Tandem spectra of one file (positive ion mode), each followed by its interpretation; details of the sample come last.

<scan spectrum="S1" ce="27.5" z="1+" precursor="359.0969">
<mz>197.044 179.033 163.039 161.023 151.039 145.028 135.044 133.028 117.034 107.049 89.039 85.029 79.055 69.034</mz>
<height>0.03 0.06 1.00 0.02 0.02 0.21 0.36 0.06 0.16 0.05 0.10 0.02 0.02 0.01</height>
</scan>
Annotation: Likely formula C15H18O10 ([M+H]+, ion C15H19O10+). Confidence 0.96.
Peak assignments: 179.033: C9H7O4+ | 163.039: C9H7O3+ | 145.028: C9H5O2+ | 135.044: C8H7O2+ | 133.028: C8H5O2+ | 117.034: C8H5O+ | 107.049: C7H7O+ | 89.039: C7H5+
Ranked candidates for C15H18O10 [M+H]+: O=C(C=Cc1ccc(O)c(O)c1)OC(C(=O)O)C(O)C(O)C(O)CO (in silico): 0.11 | O=C(C=Cc1ccc(O)c(O)c1)OC(=O)C(O)C(O)C(O)C(O)CO: 0.09 | O=C(C=Cc1ccc(O)c(O)c1)OCC(O)C(O)C(O)C(O)C(=O)O (in silico): 0.06 | O=C(C=Cc1ccc(O)c(O)c1)OOCC1OC(O)C(O)C(O)C1O: 0.03 | not listed: 0.71

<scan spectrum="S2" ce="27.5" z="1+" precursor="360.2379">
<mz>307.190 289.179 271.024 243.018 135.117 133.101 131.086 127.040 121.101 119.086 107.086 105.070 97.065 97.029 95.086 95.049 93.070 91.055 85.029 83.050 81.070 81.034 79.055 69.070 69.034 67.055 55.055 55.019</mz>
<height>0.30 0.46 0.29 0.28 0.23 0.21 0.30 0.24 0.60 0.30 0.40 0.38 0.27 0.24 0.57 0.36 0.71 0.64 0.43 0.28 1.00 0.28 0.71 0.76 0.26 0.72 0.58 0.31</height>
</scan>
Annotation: Likely formula C18H30O6 ([M+NH4]+, ion C18H34NO6+). Confidence 0.95.
Peak assignments: 307.190: C18H27O4+ (2 H2O + NH3 lost) | 289.179: C18H25O3+ (H9NO3 lost) | 135.117: C10H15+ | 133.101: C10H13+ | 131.086: C10H11+ | 127.040: C6H7O3+ | 121.101: C9H13+ | 119.086: C9H11+ | 107.086: C8H11+ | 105.070: C8H9+ | 97.065: C6H9O+ | 97.029: C5H5O2+ | 95.086: C7H11+ | 95.049: C6H7O+ | 93.070: C7H9+ | 91.055: C7H7+ | 85.029: C4H5O2+ | 83.050: C5H7O+ | 81.070: C6H9+ | 81.034: C5H5O+ | 79.055: C6H7+ | 69.070: C5H9+ | 69.034: C4H5O+ | 67.055: C5H7+ | 55.055: C4H7+ | 55.019: C3H3O+

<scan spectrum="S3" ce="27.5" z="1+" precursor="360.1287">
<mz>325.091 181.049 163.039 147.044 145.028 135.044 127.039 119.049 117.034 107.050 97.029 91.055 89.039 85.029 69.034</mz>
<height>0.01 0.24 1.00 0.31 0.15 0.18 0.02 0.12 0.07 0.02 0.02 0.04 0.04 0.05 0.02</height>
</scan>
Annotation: Composition C15H22NO9+; not identified further. Confidence 1.00.
Peak assignments: 181.049: C9H9O4+ | 163.039: C9H7O3+ | 147.044: C9H7O2+ | 145.028: C9H5O2+ | 135.044: C8H7O2+ | 119.049: C8H7O+ | 117.034: C8H5O+ | 89.039: C7H5+ | 85.029: C4H5O2+

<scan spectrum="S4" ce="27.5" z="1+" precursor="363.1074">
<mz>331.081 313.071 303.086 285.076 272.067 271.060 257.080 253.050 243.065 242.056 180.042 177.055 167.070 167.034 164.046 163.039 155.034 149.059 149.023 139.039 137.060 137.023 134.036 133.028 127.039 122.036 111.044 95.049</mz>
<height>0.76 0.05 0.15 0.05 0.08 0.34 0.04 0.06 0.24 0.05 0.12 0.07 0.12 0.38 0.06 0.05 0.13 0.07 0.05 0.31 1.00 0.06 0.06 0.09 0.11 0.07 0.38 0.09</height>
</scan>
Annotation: Likely formula C18H18O8 ([M+H]+, ion C18H19O8+). Confidence 0.98.
Peak assignments: 331.081: C17H15O7+ (CH4O lost) | 313.071: C17H13O6+ (CH6O2 lost) | 303.086: C16H15O6+ (C2H4O2 lost) | 285.076: C16H13O5+ (C2H6O3 lost) | 271.060: C15H11O5+ (C3H8O3 lost) | 253.050: C15H9O4+ | 243.065: C14H11O4+ | 180.042: C9H8O4+• | 177.055: C10H9O3+ | 167.070: C9H11O3+ | 167.034: C8H7O4+ | 163.039: C9H7O3+ | 155.034: C7H7O4+ | 149.059: C9H9O2+ | 149.023: C8H5O3+ | 139.039: C7H7O3+ | 137.060: C8H9O2+ | 137.023: C7H5O3+ | 133.028: C8H5O2+ | 127.039: C6H7O3+ | 111.044: C6H7O2+ | 95.049: C6H7O+

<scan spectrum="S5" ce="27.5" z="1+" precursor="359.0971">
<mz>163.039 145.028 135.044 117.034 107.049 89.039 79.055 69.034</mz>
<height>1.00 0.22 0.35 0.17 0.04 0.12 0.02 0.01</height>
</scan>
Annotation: Composition C15H19O10+; not identified further. Confidence 0.99.
Peak assignments: 163.039: C9H7O3+ | 145.028: C9H5O2+ | 135.044: C8H7O2+ | 117.034: C8H5O+ | 107.049: C7H7O+ | 89.039: C7H5+

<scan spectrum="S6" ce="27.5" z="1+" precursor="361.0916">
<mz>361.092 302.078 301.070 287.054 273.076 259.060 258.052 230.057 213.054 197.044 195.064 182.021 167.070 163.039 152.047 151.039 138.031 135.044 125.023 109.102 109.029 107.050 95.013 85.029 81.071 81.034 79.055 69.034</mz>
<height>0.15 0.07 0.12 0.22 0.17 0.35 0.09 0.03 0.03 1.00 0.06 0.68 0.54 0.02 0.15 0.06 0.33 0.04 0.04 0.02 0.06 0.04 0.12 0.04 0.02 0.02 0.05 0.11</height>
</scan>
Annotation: Composition C18H17O8+; not identified further. Confidence 0.97.
Peak assignments: 361.092: C18H17O8+ precursor | 301.070: C16H13O6+ (C2H4O2 lost) | 287.054: C15H11O6+ (C3H6O2 lost) | 273.076: C15H13O5+ (C3H4O3 lost) | 259.060: C14H11O5+ | 197.044: C9H9O5+ | 182.021: C8H6O5+• | 167.070: C9H11O3+ | 152.047: C8H8O3+• | 151.039: C8H7O3+ | 138.031: C7H6O3+• | 109.029: C6H5O2+ | 95.013: C5H3O2+ | 79.055: C6H7+ | 69.034: C4H5O+

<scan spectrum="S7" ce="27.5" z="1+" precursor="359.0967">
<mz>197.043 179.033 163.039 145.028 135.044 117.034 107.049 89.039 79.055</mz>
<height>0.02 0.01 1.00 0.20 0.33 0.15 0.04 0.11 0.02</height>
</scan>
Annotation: Likely formula C15H18O10 ([M+H]+, ion C15H19O10+). Confidence 0.97.
Peak assignments: 163.039: C9H7O3+ | 145.028: C9H5O2+ | 135.044: C8H7O2+ | 117.034: C8H5O+ | 107.049: C7H7O+ | 89.039: C7H5+
Ranked candidates for C15H18O10 [M+H]+: O=C(C=Cc1ccc(O)c(O)c1)OC(C(=O)O)C(O)C(O)C(O)CO (in silico): 0.11 | O=C(C=Cc1ccc(O)c(O)c1)OC(=O)C(O)C(O)C(O)C(O)CO: 0.09 | O=C(C=Cc1ccc(O)c(O)c1)OCC(O)C(O)C(O)C(O)C(=O)O (in silico): 0.06 | O=C(C=Cc1ccc(O)c(O)c1)OOCC1OC(O)C(O)C(O)C1O: 0.03 | not listed: 0.71

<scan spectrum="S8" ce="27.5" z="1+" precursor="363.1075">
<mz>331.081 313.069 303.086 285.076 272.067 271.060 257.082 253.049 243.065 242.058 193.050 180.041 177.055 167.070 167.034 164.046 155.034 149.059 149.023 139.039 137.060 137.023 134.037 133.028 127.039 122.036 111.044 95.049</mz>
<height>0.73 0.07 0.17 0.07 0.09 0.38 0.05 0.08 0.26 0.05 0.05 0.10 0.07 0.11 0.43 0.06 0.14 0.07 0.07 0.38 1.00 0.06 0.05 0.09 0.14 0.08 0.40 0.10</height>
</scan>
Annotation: Likely formula C18H18O8 ([M+H]+, ion C18H19O8+). Confidence 0.98.
Peak assignments: 331.081: C17H15O7+ (CH4O lost) | 303.086: C16H15O6+ (C2H4O2 lost) | 285.076: C16H13O5+ (C2H6O3 lost) | 271.060: C15H11O5+ (C3H8O3 lost) | 257.082: C15H13O4+ | 253.049: C15H9O4+ | 243.065: C14H11O4+ | 193.050: C10H9O4+ | 180.041: C9H8O4+• | 177.055: C10H9O3+ | 167.070: C9H11O3+ | 167.034: C8H7O4+ | 155.034: C7H7O4+ | 149.059: C9H9O2+ | 149.023: C8H5O3+ | 139.039: C7H7O3+ | 137.060: C8H9O2+ | 137.023: C7H5O3+ | 133.028: C8H5O2+ | 127.039: C6H7O3+ | 111.044: C6H7O2+ | 95.049: C6H7O+

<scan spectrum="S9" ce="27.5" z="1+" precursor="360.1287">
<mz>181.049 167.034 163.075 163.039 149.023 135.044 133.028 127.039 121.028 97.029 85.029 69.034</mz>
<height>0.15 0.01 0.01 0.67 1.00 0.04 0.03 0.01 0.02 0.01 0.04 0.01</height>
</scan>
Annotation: Composition C15H22NO9+; not identified further. Likely class: Organooxygen compounds. Confidence 1.00.
Peak assignments: 181.049: C9H9O4+ | 163.039: C9H7O3+ | 149.023: C8H5O3+ | 85.029: C4H5O2+

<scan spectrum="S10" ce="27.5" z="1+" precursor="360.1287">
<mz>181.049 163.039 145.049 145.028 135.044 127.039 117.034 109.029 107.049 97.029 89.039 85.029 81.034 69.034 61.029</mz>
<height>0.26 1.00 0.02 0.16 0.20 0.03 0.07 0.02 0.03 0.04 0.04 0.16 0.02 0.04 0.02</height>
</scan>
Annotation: Composition C15H22NO9+; not identified further. Confidence 1.00.
Peak assignments: 181.049: C9H9O4+ | 163.039: C9H7O3+ | 145.028: C9H5O2+ | 135.044: C8H7O2+ | 117.034: C8H5O+ | 89.039: C7H5+ | 85.029: C4H5O2+

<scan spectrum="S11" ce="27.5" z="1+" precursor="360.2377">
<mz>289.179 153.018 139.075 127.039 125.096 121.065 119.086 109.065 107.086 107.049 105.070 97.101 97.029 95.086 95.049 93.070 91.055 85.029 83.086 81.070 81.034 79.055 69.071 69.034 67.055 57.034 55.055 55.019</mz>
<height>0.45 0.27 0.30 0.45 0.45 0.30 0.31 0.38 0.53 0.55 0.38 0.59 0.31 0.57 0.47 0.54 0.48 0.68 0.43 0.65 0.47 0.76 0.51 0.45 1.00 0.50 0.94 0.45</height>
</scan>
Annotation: Likely formula C18H30O6 ([M+NH4]+, ion C18H34NO6+). Confidence 0.95.
Peak assignments: 289.179: C18H25O3+ (H9NO3 lost) | 153.018: C7H5O4+ | 139.075: C8H11O2+ | 127.039: C6H7O3+ | 125.096: C8H13O+ | 121.065: C8H9O+ | 119.086: C9H11+ | 109.065: C7H9O+ | 107.086: C8H11+ | 107.049: C7H7O+ | 105.070: C8H9+ | 97.101: C7H13+ | 97.029: C5H5O2+ | 95.086: C7H11+ | 95.049: C6H7O+ | 93.070: C7H9+ | 91.055: C7H7+ | 85.029: C4H5O2+ | 83.086: C6H11+ | 81.070: C6H9+ | 81.034: C5H5O+ | 79.055: C6H7+ | 69.071: C5H9+ | 69.034: C4H5O+ | 67.055: C5H7+ | 57.034: C3H5O+ | 55.055: C4H7+ | 55.019: C3H3O+

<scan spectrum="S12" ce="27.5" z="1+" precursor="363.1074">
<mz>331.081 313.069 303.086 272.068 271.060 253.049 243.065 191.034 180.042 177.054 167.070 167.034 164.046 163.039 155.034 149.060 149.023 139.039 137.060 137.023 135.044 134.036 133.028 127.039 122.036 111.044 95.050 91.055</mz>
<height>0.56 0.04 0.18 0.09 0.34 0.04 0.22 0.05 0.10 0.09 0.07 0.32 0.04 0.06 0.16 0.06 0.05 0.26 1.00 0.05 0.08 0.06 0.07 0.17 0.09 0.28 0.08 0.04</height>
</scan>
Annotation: Likely formula C18H18O8 ([M+H]+, ion C18H19O8+). Confidence 0.98.
Peak assignments: 331.081: C17H15O7+ (CH4O lost) | 303.086: C16H15O6+ (C2H4O2 lost) | 271.060: C15H11O5+ (C3H8O3 lost) | 243.065: C14H11O4+ | 191.034: C10H7O4+ | 180.042: C9H8O4+• | 177.054: C10H9O3+ | 167.070: C9H11O3+ | 167.034: C8H7O4+ | 163.039: C9H7O3+ | 155.034: C7H7O4+ | 149.060: C9H9O2+ | 149.023: C8H5O3+ | 139.039: C7H7O3+ | 137.060: C8H9O2+ | 137.023: C7H5O3+ | 135.044: C8H7O2+ | 133.028: C8H5O2+ | 127.039: C6H7O3+ | 111.044: C6H7O2+ | 95.050: C6H7O+

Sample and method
Source given for the study: Alsophila spinulosa
MS platform: Q Exactive
Project: Reference metabolome of Alsophila spinulosa, several tissues, redundant spectra removed
